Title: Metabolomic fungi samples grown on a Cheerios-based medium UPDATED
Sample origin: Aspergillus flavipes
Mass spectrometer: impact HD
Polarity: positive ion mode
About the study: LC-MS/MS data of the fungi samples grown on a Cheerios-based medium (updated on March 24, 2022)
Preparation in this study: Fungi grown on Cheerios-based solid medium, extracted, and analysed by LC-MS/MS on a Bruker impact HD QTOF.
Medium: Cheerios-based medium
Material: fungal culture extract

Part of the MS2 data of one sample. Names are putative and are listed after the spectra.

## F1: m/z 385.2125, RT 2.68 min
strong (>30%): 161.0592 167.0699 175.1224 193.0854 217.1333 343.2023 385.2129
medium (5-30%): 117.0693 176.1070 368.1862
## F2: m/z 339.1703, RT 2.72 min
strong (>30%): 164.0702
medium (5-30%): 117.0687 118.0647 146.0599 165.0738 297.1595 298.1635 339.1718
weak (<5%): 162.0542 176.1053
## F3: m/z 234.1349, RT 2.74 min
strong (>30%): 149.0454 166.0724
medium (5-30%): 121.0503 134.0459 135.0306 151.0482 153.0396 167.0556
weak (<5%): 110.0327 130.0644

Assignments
F1 (385.2125): Ion formula C22H29N2O4+; adduct and structure open. Class: Phenols.
Peak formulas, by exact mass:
117.0693 C9H9+
161.0592 C10H9O2+
167.0699 C9H11O3+
175.1224 C11H15N2+
176.1070 C11H14NO+
193.0854 C11H13O3+
217.1333 C13H17N2O+
385.2129 C22H29N2O4+ (precursor)
F2 (339.1703): C20H23N2O3+; most likely C20H22N2O3 as [M+H]+. No structure assigned.
Peak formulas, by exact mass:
117.0687 C9H9+
118.0647 C8H8N+
146.0599 C9H8NO+
162.0542 C9H8NO2+
164.0702 C9H10NO2+
297.1595 C18H21N2O2+ loss of C2H2O
339.1718 C20H23N2O3+ (precursor)
F3 (234.1349): C11H16N5O+; most likely C11H15N5O as [M+H]+. No structure assigned.
Peak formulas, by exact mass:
121.0503 C5H5N4+
134.0459 C5H4N5+
135.0306 C5H3N4O+ loss of C6H13N
149.0454 C6H5N4O+ loss of C5H11N
166.0724 C6H8N5O+ loss of C5H8
Structure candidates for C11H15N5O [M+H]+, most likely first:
9-cyclopentyl-2-methoxypurin-6-amine, COc1nc(N)c2ncn(C3CCCC3)c2n1: 0.09
COc1nc(N)nc2c1ncn2C1CCCC1 (in silico): 0.06
none of these: 0.85
